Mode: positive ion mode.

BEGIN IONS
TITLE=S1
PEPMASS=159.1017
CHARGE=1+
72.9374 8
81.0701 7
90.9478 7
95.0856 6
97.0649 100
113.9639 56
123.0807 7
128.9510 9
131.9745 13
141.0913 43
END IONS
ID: C8H15O3+; most likely C8H14O3 as [M+H]+. No structure assigned. Estimated probability 0.96. Eluted at 0.7 min.
Peaks: 141.0913: C8H13O2+ (H2O lost); 123.0807: C8H11O+ (2 H2O lost); 97.0649: C6H9O+ (C2H6O2 lost); 95.0856: C7H11+ (CH2O2 + H2O lost); 81.0701: C6H9+ (C2H6O3 lost)

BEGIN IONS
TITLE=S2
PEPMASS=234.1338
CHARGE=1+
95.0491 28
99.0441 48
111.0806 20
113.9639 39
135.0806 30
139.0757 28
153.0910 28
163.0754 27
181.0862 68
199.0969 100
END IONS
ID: C10H20NO5+; most likely C10H16O5 as [M+NH4]+. No structure assigned. Estimated probability 0.91. Eluted at 0.8 min.
Peaks: 199.0969: C10H15O4+ (H2O + NH3 lost); 181.0862: C10H13O3+ (2 H2O + NH3 lost); 163.0754: C10H11O2+ (H9NO3 lost); 153.0910: C9H13O2+ (CH7NO3 lost); 139.0757: C8H11O2+ (C2H9NO3 lost); 135.0806: C9H11O+ (CH9NO4 lost); 111.0806: C7H11O+; 99.0441: C5H7O2+; 95.0491: C6H7O+

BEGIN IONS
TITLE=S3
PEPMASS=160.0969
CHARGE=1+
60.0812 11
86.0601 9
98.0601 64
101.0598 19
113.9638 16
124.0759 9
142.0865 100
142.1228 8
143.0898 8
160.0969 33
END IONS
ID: C7H14NO3+; most likely C7H13NO3 as [M+H]+. No structure assigned. Likely class: Pyrrolidines. Estimated probability 1.00. Eluted at 0.4 min.
Ranked candidates for C7H13NO3 [M+H]+: 1-(2,3-dihydroxypropyl)pyrrolidin-2-one, O=C1CCCN1CC(O)CO (in silico), p=19%; none of these, p=81%
Peaks: 160.0969: precursor; 142.0865: C7H12NO2+ (H2O lost); 124.0759: C7H10NO+ (2 H2O lost); 101.0598: C5H9O2+ (C2H5NO lost); 98.0601: C5H8NO+ (C2H6O2 lost); 86.0601: C4H8NO+ (C3H6O2 lost); 60.0812: C3H10N+

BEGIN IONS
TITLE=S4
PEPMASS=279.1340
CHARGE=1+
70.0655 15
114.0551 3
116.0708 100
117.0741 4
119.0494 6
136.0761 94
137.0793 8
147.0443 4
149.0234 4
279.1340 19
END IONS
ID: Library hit: tyrosyl-proline; C14H18N2O4; [M+H]+; NC(Cc1ccc(O)cc1)C(=O)N1CCCC1C(=O)O. Class: Organic acids and derivatives > Carboxylic acids and derivatives. Eluted at 0.7 min.
Peaks: 279.1340: precursor; 149.0234: C8H5O3+; 147.0443: C9H7O2+; 136.0761: C8H10NO+ tyrosine immonium; 119.0494: C8H7O+; 116.0708: C5H10NO2+; 114.0551: C5H8NO2+; 70.0655: C4H8N+ pyrrolinium (proline/pyrrolidine immonium)

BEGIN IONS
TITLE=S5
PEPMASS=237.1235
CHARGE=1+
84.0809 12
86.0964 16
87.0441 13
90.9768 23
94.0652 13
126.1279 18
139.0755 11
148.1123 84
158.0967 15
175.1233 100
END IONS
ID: The ion is C12H17N2O3+. Estimated probability 0.99. Eluted at 0.9 min.
Peaks: 175.1233: C11H15N2+ (CH2O3 lost); 158.0967: C11H12N+ (CH5NO3 lost); 148.1123: C10H14N+ (C2H3NO3 lost); 139.0755: C8H11O2+ (C4H6N2O lost); 94.0652: C6H8N+; 87.0441: C4H7O2+; 86.0964: C5H12N+; 84.0809: C5H10N+

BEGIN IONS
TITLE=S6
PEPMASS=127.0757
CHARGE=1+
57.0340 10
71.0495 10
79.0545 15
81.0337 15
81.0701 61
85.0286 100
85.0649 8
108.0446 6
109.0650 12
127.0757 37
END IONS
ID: The ion is C7H11O2+. Estimated probability 1.00. Eluted at 0.7 min.
Peaks: 127.0757: precursor; 109.0650: C7H9O+ (H2O lost); 85.0649: C5H9O+ (C2H2O lost); 85.0286: C4H5O2+ (C3H6 lost); 81.0701: C6H9+ (CH2O2 lost); 81.0337: C5H5O+ (C2H6O lost); 79.0545: C6H7+ (CH4O2 lost); 71.0495: C4H7O+ (C3H4O lost); 57.0340: C3H5O+ (C4H6O lost)

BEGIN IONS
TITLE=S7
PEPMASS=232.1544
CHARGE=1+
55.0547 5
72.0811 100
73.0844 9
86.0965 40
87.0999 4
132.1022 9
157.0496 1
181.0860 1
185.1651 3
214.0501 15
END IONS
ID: The ion is C11H22NO4+. Likely class: Carboxylic acids and derivatives. Estimated probability 1.00. Eluted at 0.9 min.
Peaks: 132.1022: C6H14NO2+; 86.0965: C5H12N+; 72.0811: C4H10N+; 55.0547: C4H7+

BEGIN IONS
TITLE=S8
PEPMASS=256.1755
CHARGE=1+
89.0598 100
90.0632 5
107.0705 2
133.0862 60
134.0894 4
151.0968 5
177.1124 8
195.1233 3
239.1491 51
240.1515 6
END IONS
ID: pentaethylene glycol, OCCOCCOCCOCCOCCO; C10H22O6, [M+NH4]+. No standard was run. Likely class: Organooxygen compounds. Estimated probability 0.91. Eluted at 1.0 min.
Ranked candidates for C10H22O6 [M+NH4]+: pentaethylene glycol, OCCOCCOCCOCCOCCO, p=91%; none of these, p=9%
Peaks: 239.1491: C10H23O6+ (NH3 lost); 177.1124: C8H17O4+ (C2H9NO2 lost); 151.0968: C6H15O4+; 133.0862: C6H13O3+; 89.0598: C4H9O2+

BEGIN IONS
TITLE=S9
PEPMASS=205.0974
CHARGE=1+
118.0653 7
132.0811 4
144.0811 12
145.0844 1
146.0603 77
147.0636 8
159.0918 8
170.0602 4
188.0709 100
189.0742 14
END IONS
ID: Tryptophan, C11H12N2O2, [M+H]+, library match (level 2). SMILES NC(Cc1c[nH]c2ccccc12)C(=O)O The spectrum does not separate it from O=C(O)CNCc1c[nH]c2ccccc12. Class: Indoles and derivatives. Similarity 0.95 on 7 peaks. Eluted at 1.1 min.
Peaks: 188.0709: C11H10NO2+ (NH3 lost); 170.0602: C11H8NO+ (H2O + NH3 lost); 159.0918: C10H11N2+ (CH2O2 lost); 146.0603: C9H8NO+ (C2H5NO lost); 144.0811: C10H10N+ (CH3NO2 lost); 132.0811: C9H10N+ (C2H3NO2 lost); 118.0653: C8H8N+ (C3H5NO2 lost)

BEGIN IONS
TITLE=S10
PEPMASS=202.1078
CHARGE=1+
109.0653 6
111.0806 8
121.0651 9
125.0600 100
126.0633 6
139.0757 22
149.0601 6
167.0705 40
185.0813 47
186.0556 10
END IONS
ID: The ion is C9H16NO4+. Estimated probability 1.00. Eluted at 1.0 min.
Peaks: 185.0813: C9H13O4+ (NH3 lost); 167.0705: C9H11O3+ (H2O + NH3 lost); 149.0601: C9H9O2+ (2 H2O + NH3 lost); 139.0757: C8H11O2+ (CH5NO2 lost); 125.0600: C7H9O2+ (C2H7NO2 lost); 121.0651: C8H9O+ (CH7NO3 lost); 111.0806: C7H11O+ (C2H5NO3 lost); 109.0653: C7H9O+ (C2H7NO3 lost)

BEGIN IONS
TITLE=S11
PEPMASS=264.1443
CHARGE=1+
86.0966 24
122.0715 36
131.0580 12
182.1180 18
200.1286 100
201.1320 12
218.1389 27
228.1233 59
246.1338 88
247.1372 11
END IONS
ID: Level 3: related to the [M+H]+ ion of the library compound, CC(C)CC(NC(C=O)C(O)C(O)C(O)CO)C(=O)O, with -CH2O (-30.0106 Da). Formula C11H21NO6, [M+H]+. The link is tentative. Eluted at 0.4 min.
Peaks: 246.1338: C11H20NO5+ (H2O lost); 228.1233: C11H18NO4+ (2 H2O lost); 218.1389: C10H20NO4+ (CH2O2 lost); 200.1286: C10H18NO3+ (CH2O2 + H2O lost); 182.1180: C10H16NO2+ (CH6O4 lost); 86.0966: C5H12N+

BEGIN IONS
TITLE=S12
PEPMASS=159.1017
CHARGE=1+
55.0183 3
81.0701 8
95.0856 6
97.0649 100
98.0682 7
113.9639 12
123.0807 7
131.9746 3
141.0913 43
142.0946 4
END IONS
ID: C8H15O3+; most likely C8H14O3 as [M+H]+. No structure assigned. Estimated probability 0.93. Eluted at 1.2 min.
Peaks: 141.0913: C8H13O2+ (H2O lost); 123.0807: C8H11O+ (2 H2O lost); 97.0649: C6H9O+ (C2H6O2 lost); 95.0856: C7H11+ (CH2O2 + H2O lost); 81.0701: C6H9+ (C2H6O3 lost)

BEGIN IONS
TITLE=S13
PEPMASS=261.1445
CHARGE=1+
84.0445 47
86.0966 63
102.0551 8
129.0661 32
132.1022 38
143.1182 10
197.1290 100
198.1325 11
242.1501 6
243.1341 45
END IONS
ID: C11H21N2O5+; most likely C11H20N2O5 as [M+H]+. No structure assigned. Likely class: Carboxylic acids and derivatives. Estimated probability 0.99. Eluted at 0.6 min.
Ranked candidates for C11H20N2O5 [M+H]+: glutamylisoleucine, CCC(C)C(NC(=O)C(N)CCC(=O)O)C(=O)O, p=43%; Glu-Leu, CC(C)CC(NC(=O)C(N)CCC(=O)O)C(=O)O, p=3%; gamma-Glu-Ile, CCC(C)C(NC(=O)CCC(N)C(=O)O)C(=O)O, p=3%; none of these, p=51%
Peaks: 243.1341: C11H19N2O4+ (H2O lost); 197.1290: C10H17N2O2+ (CH2O2 + H2O lost); 143.1182: C7H15N2O+; 132.1022: C6H14NO2+; 129.0661: C5H9N2O2+; 102.0551: C4H8NO2+; 86.0966: C5H12N+; 84.0445: C4H6NO+

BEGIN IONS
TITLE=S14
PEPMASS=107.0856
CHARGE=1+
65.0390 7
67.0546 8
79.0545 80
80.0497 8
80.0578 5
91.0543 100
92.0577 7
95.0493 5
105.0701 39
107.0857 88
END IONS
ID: The ion is C8H11+. Estimated probability 1.00. Eluted at 1.0 min.
Peaks: 107.0857: precursor; 91.0543: C7H7+ (CH4 lost); 79.0545: C6H7+ (C2H4 lost); 67.0546: C5H7+ (C3H4 lost); 65.0390: C5H5+ (C3H6 lost)

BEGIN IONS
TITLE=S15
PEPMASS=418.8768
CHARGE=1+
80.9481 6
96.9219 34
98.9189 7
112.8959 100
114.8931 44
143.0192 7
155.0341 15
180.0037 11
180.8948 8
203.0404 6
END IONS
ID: No annotation. Eluted at 0.2 min.

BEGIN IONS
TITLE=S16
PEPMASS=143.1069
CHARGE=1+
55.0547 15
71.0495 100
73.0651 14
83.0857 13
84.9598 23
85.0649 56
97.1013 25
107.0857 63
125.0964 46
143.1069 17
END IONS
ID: The ion is C8H15O2+. Estimated probability 1.00. Eluted at 0.9 min.
Peaks: 143.1069: precursor; 125.0964: C8H13O+ (H2O lost); 107.0857: C8H11+ (2 H2O lost); 97.1013: C7H13+ (CH2O2 lost); 85.0649: C5H9O+ (C3H6O lost); 83.0857: C6H11+ (C2H4O2 lost); 73.0651: C4H9O+ (C4H6O lost); 71.0495: C4H7O+ (C4H8O lost); 55.0547: C4H7+ (C4H8O2 lost)

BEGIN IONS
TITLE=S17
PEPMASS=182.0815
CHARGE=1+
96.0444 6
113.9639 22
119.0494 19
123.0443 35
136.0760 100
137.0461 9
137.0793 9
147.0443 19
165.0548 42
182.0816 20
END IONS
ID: Level 3: C9H11NO3 | [M+H]+ | Tyrosine or isomer | OC(=O)C(N)Cc1ccc(O)cc1. (Organic acids and derivatives / Carboxylic acids and derivatives). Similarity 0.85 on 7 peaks. Eluted at 0.3 min.
Peaks: 182.0816: precursor; 165.0548: C9H9O3+ (NH3 lost); 147.0443: C9H7O2+ (H2O + NH3 lost); 136.0760: C8H10NO+ (CH2O2 lost); 123.0443: C7H7O2+ (C2H5NO lost); 119.0494: C8H7O+ (CH5NO2 lost)

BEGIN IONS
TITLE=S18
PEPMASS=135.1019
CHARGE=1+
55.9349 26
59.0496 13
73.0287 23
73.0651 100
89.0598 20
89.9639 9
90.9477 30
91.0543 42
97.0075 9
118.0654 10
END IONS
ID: C6H15O3+; most likely C6H14O3 as [M+H]+. No structure assigned. Likely class: Organooxygen compounds. Estimated probability 0.95. Eluted at 0.2 min.
Ranked candidates for C6H14O3 [M+H]+: 2-(2-Ethoxyethoxy)ethanol, CCOCCOCCO, p=62%; none of these, p=38%
Peaks: 89.0598: C4H9O2+ (C2H6O lost); 73.0651: C4H9O+ (C2H6O2 lost); 73.0287: C3H5O2+ (C3H10O lost); 59.0496: C3H7O+ (C3H8O2 lost)

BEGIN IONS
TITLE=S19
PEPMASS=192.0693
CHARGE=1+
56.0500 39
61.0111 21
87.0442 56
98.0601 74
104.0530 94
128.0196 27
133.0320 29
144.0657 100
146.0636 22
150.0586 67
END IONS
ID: [M+H]+ of C7H13NO3S. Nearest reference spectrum N-acetyl-dl-methionine, CSCCC(NC(C)=O)C(=O)O; the fit is partial, so an isomer is as likely. Alternative with the same formula: CCCC(=O)NC(CS)C(=O)O. Compound class: Organic acids and derivatives > Carboxylic acids and derivatives. Eluted at 1.2 min.
Peaks: 150.0586: C5H12NO2S+ (C2H2O lost); 146.0636: C6H12NOS+ (CH2O2 lost); 144.0657: C6H10NO3+ (CH4S lost); 133.0320: C5H9O2S+ (C2H5NO lost); 104.0530: C4H10NS+ (C3H4O3 lost); 98.0601: C5H8NO+ (C2H6O2S lost); 61.0111: C2H5S+; 56.0500: C3H6N+

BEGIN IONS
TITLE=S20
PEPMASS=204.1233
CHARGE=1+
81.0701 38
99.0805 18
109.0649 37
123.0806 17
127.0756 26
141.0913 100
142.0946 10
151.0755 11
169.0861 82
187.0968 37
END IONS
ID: C9H18NO4+; most likely C9H14O4 as [M+NH4]+. No structure assigned. Estimated probability 0.93. Eluted at 0.9 min.
Peaks: 187.0968: C9H15O4+ (NH3 lost); 169.0861: C9H13O3+ (H2O + NH3 lost); 151.0755: C9H11O2+ (2 H2O + NH3 lost); 141.0913: C8H13O2+ (CH5NO2 lost); 127.0756: C7H11O2+ (C2H7NO2 lost); 123.0806: C8H11O+ (CH7NO3 lost); 109.0649: C7H9O+ (C2H9NO3 lost); 99.0805: C6H11O+; 81.0701: C6H9+

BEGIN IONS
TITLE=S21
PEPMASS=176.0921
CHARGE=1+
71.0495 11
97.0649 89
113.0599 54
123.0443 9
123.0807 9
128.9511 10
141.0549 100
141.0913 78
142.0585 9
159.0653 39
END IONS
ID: The ion is C7H14NO4+. Estimated probability 1.00. Eluted at 0.8 min.
Peaks: 159.0653: C7H11O4+ (NH3 lost); 141.0549: C7H9O3+ (H2O + NH3 lost); 123.0443: C7H7O2+ (2 H2O + NH3 lost); 113.0599: C6H9O2+ (CH5NO2 lost); 97.0649: C6H9O+ (CH5NO3 lost); 71.0495: C4H7O+

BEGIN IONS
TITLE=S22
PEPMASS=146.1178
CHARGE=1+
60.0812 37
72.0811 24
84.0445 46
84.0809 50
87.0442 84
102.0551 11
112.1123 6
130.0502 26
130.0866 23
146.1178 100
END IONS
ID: The ion is C7H16NO2+. Estimated probability 1.00. Eluted at 0.3 min.
Peaks: 146.1178: precursor; 130.0866: C6H12NO2+ (CH4 lost); 102.0551: C4H8NO2+ (C3H8 lost); 87.0442: C4H7O2+ (C3H9N lost); 84.0809: C5H10N+ (C2H6O2 lost); 84.0445: C4H6NO+ (C3H10O lost); 72.0811: C4H10N+ (C3H6O2 lost); 60.0812: C3H10N+ (C4H6O2 lost)

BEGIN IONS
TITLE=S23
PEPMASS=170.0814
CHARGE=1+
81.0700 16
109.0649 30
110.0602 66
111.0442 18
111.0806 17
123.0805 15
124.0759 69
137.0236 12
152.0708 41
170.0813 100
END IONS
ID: The ion is C8H12NO3+. Estimated probability 0.99. Eluted at 0.9 min.
Peaks: 170.0813: precursor; 152.0708: C8H10NO2+ (H2O lost); 124.0759: C7H10NO+ (CH2O2 lost); 111.0806: C7H11O+ (CHNO2 lost); 111.0442: C6H7O2+ (C2H5NO lost); 110.0602: C6H8NO+ (C2H4O2 lost); 109.0649: C7H9O+ (CH3NO2 lost); 81.0700: C6H9+ (C2H3NO3 lost)

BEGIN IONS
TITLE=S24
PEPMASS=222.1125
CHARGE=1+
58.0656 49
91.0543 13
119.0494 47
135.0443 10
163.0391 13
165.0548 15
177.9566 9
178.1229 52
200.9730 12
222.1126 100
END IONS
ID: The ion is C12H16NO3+. Estimated probability 1.00. Eluted at 0.1 min.
Peaks: 222.1126: precursor; 178.1229: C11H16NO+ (CO2 lost); 165.0548: C9H9O3+ (C3H7N lost); 163.0391: C9H7O3+ (C3H9N lost); 135.0443: C8H7O2+ (C4H9NO lost); 119.0494: C8H7O+; 91.0543: C7H7+; 58.0656: C3H8N+

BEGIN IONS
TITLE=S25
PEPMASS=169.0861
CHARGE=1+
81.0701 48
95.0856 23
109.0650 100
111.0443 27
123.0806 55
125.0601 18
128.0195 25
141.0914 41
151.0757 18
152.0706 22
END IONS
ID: The ion is C9H13O3+. Estimated probability 0.99. Eluted at 1.0 min.
Peaks: 151.0757: C9H11O2+ (H2O lost); 141.0914: C8H13O2+ (CO lost); 125.0601: C7H9O2+ (C2H4O lost); 123.0806: C8H11O+ (CH2O2 lost); 111.0443: C6H7O2+ (C3H6O lost); 109.0650: C7H9O+ (C2H4O2 lost); 95.0856: C7H11+ (C2H2O3 lost); 81.0701: C6H9+ (C3H4O3 lost)

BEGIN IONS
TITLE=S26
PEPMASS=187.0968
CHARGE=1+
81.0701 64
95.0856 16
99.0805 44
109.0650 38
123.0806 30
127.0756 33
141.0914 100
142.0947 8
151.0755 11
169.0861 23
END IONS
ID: The ion is C9H15O4+. Estimated probability 1.00. Possibly an in-source product of S20. Eluted at 0.9 min.
Peaks: 169.0861: C9H13O3+ (H2O lost); 151.0755: C9H11O2+ (2 H2O lost); 141.0914: C8H13O2+ (CH2O2 lost); 127.0756: C7H11O2+ (C2H4O2 lost); 123.0806: C8H11O+ (CH2O2 + H2O lost); 109.0650: C7H9O+ (C2H6O3 lost); 99.0805: C6H11O+ (C3H4O3 lost); 95.0856: C7H11+ (C2H4O4 lost); 81.0701: C6H9+

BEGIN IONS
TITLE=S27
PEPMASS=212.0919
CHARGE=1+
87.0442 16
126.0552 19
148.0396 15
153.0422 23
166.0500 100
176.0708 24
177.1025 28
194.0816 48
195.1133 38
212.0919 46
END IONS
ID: C10H14NO4+; most likely C10H13NO4 as [M+H]+. No structure assigned. Likely class: Benzene and substituted derivatives. Estimated probability 0.95. Eluted at 0.5 min.
Ranked candidates for C10H13NO4 [M+H]+: CC(O)CNc1cc(C(=O)O)ccc1O, p=17%; O=C(O)c1ccc(O)c(NCCCO)c1 (in silico), p=12%; none of these, p=71%
Peaks: 212.0919: precursor; 194.0816: C10H12NO3+ (H2O lost); 176.0708: C10H10NO2+ (2 H2O lost); 166.0500: C8H8NO3+ (C2H6O lost); 153.0422: C7H7NO3+•; 148.0396: C8H6NO2+ (C2H8O2 lost); 126.0552: C6H8NO2+ (C4H6O2 lost); 87.0442: C4H7O2+

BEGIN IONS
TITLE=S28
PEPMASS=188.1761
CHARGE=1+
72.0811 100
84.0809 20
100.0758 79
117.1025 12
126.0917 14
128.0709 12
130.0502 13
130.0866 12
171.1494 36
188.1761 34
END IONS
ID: N1-Acetylspermidine, C9H21N3O, [M+H]+, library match (level 2). SMILES CC(=O)NCCCNCCCCN Isomers are not excluded. Belongs to Organic acids and derivatives > Carboximidic acids and derivatives. Eluted at 0.3 min.
Peaks: 188.1761: precursor; 171.1494: C9H19N2O+ (NH3 lost); 117.1025: C5H13N2O+ (C4H9N lost); 100.0758: C5H10NO+ (C4H12N2 lost); 84.0809: C5H10N+; 72.0811: C4H10N+

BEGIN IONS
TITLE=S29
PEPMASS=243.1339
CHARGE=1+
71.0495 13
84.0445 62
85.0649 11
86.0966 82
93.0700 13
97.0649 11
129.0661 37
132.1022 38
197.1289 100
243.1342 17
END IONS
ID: The ion is C11H19N2O4+. Likely class: Carboxylic acids and derivatives. Estimated probability 1.00. Eluted at 0.6 min.
Peaks: 243.1342: precursor; 197.1289: C10H17N2O2+ (CH2O2 lost); 132.1022: C6H14NO2+; 129.0661: C5H9N2O2+; 97.0649: C6H9O+; 93.0700: C7H9+; 86.0966: C5H12N+; 85.0649: C5H9O+; 84.0445: C4H6NO+; 71.0495: C4H7O+

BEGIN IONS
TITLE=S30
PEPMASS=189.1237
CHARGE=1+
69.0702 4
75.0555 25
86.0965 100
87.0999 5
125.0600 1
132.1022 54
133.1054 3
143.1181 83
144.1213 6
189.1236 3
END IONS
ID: C8H17N2O3+; most likely C8H16N2O3 as [M+H]+. No structure assigned. Likely class: Carboxylic acids and derivatives. Estimated probability 0.97. Eluted at 0.6 min.
Ranked candidates for C8H16N2O3 [M+H]+: Gly-Ile, CCC(C)C(NC(=O)CN)C(=O)O, p=15%; Gly-Leu, CC(C)CC(NC(=O)CN)C(=O)O, p=12%; none of these, p=73%
Peaks: 189.1236: precursor; 143.1181: C7H15N2O+ (CH2O2 lost); 132.1022: C6H14NO2+ (C2H3NO lost); 86.0965: C5H12N+; 75.0555: C2H7N2O+

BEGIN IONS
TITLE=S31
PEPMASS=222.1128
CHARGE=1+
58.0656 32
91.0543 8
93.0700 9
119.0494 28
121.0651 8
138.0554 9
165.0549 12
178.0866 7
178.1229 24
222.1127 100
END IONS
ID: The ion is C12H16NO3+. Estimated probability 1.00. Eluted at 0.4 min.
Ranked candidates for C12H16NO3 [M]+: C[N+](C)(C)CC(=O)c1ccc(C(=O)O)cc1 (in silico), p=13%; none of these, p=87%
Peaks: 222.1127: precursor; 178.1229: C11H16NO+ (CO2 lost); 178.0866: C10H12NO2+ (C2H4O lost); 165.0549: C9H9O3+ (C3H7N lost); 138.0554: C7H8NO2+ (C5H8O lost); 121.0651: C8H9O+; 119.0494: C8H7O+; 93.0700: C7H9+; 91.0543: C7H7+; 58.0656: C3H8N+

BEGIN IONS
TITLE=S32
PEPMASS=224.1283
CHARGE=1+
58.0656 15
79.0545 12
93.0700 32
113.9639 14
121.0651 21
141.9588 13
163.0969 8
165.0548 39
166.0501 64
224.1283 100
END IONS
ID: The ion is C12H18NO3+. Estimated probability 0.98. Eluted at 0.7 min.
Peaks: 224.1283: precursor; 166.0501: C8H8NO3+ (C4H10 lost); 165.0548: C9H9O3+ (C3H9N lost); 121.0651: C8H9O+; 93.0700: C7H9+; 79.0545: C6H7+; 58.0656: C3H8N+

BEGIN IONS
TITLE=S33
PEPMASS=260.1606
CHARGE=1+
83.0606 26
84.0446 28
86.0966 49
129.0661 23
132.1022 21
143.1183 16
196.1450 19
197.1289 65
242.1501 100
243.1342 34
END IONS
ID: C11H22N3O4+; most likely C11H21N3O4 as [M+H]+. No structure assigned. Likely class: Carboxylic acids and derivatives. Estimated probability 0.99. Eluted at 0.6 min.
Ranked candidates for C11H21N3O4 [M+H]+: Gln-Ile, CCC(C)C(NC(=O)C(N)CCC(N)=O)C(=O)O, p=10%; Gln-Leu, CC(C)CC(NC(=O)C(N)CCC(N)=O)C(=O)O, p=6%; none of these, p=84%
Peaks: 243.1342: C11H19N2O4+ (NH3 lost); 242.1501: C11H20N3O3+ (H2O lost); 197.1289: C10H17N2O2+ (CH5NO2 lost); 196.1450: C10H18N3O+ (CH2O2 + H2O lost); 143.1183: C7H15N2O+; 132.1022: C6H14NO2+; 129.0661: C5H9N2O2+; 86.0966: C5H12N+; 84.0446: C4H6NO+; 83.0606: C4H7N2+

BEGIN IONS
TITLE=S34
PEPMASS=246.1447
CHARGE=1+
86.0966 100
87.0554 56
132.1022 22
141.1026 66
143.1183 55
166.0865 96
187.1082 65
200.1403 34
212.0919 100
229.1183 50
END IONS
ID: C10H20N3O4+; most likely C10H19N3O4 as [M+H]+. No structure assigned. Likely class: Carboxylic acids and derivatives. Estimated probability 0.95. Eluted at 0.6 min.
Ranked candidates for C10H19N3O4 [M+H]+: Asparaginyl-Isoleucine, CCC(C)C(NC(=O)C(N)CC(N)=O)C(=O)O, p=18%; Asn-Leu, CC(C)CC(NC(=O)C(N)CC(N)=O)C(=O)O, p=4%; none of these, p=78%
Peaks: 229.1183: C10H17N2O4+ (NH3 lost); 200.1403: C9H18N3O2+ (CH2O2 lost); 187.1082: C8H15N2O3+ (C2H5NO lost); 166.0865: C9H12NO2+ (CH8N2O2 lost); 143.1183: C7H15N2O+; 141.1026: C7H13N2O+; 132.1022: C6H14NO2+; 87.0554: C3H7N2O+; 86.0966: C5H12N+

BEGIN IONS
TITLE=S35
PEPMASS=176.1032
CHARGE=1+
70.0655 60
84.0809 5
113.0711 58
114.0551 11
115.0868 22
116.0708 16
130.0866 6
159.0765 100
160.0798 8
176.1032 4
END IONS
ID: C6H13N3O3, seen as [M+H]+. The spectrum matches Citrulline, O=C(O)C(N)CCCNC(N)=O (MSI level 2). Isomers are not excluded. Belongs to Organic acids and derivatives / Carboxylic acids and derivatives. Eluted at 0.3 min.
Peaks: 176.1032: precursor; 159.0765: C6H11N2O3+ (NH3 lost); 116.0708: C5H10NO2+ (CH4N2O lost); 115.0868: C5H11N2O+ (CH3NO2 lost); 114.0551: C5H8NO2+ (CH6N2O lost); 113.0711: C5H9N2O+ (CH5NO2 lost); 70.0655: C4H8N+

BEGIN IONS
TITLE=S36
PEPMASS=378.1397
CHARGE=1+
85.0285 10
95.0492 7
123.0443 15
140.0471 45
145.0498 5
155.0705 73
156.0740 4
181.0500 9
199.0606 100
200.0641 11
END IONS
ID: [M+NH4]+ of C15H20O10: Glucosyringic acid, COc1cc(C(=O)O)cc(OC)c1OC1OC(CO)C(O)C(O)C1O, or an isomer much like it. Likely class: Tannins. Estimated probability 0.94. Eluted at 1.0 min.
Ranked candidates for C15H20O10 [M+NH4]+: Glucosyringic acid, COc1cc(C(=O)O)cc(OC)c1OC1OC(CO)C(O)C(O)C1O, p=40%; Benzoic acid + 1O, 2MeO, O-Hex, COc1cc(C(=O)OC2OC(CO)C(O)C(O)C2O)cc(OC)c1O, p=12%; none of these, p=48%
Peaks: 199.0606: C9H11O5+; 181.0500: C9H9O4+; 155.0705: C8H11O3+; 145.0498: C6H9O4+; 140.0471: C7H8O3+•; 123.0443: C7H7O2+; 95.0492: C6H7O+; 85.0285: C4H5O2+

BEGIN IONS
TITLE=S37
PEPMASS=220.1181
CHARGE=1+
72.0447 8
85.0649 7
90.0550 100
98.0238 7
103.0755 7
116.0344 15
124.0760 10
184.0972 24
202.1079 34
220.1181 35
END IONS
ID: [M+H]+ of pantothenic acid (C9H17NO5); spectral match. CC(C)(CO)C(O)C(=O)NCCC(=O)O Isomers are not excluded. Compound class: Organic oxygen compounds / Organooxygen compounds. Eluted at 0.6 min.
Peaks: 220.1181: precursor; 202.1079: C9H16NO4+ (H2O lost); 184.0972: C9H14NO3+ (2 H2O lost); 124.0760: C7H10NO+ (C2H8O4 lost); 116.0344: C4H6NO3+; 103.0755: C5H11O2+; 98.0238: C4H4NO2+; 90.0550: C3H8NO2+; 85.0649: C5H9O+; 72.0447: C3H6NO+

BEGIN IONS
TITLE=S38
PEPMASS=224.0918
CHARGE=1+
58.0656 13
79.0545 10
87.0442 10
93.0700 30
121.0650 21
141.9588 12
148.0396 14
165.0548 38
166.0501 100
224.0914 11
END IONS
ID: The ion is C11H14NO4+. Estimated probability 1.00. Eluted at 0.6 min.
Peaks: 224.0914: precursor; 166.0501: C8H8NO3+ (C3H6O lost); 165.0548: C9H9O3+ (C2H5NO lost); 148.0396: C8H6NO2+ (C3H8O2 lost); 121.0650: C8H9O+; 93.0700: C7H9+; 87.0442: C4H7O2+; 79.0545: C6H7+; 58.0656: C3H8N+

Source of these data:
Species: Homo sapiens
Instrument: Q Exactive
Study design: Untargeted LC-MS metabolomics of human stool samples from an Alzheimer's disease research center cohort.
Material: stool
Title: U19 Stanford ADRC Samples
Tags: metabolomics, stool samples
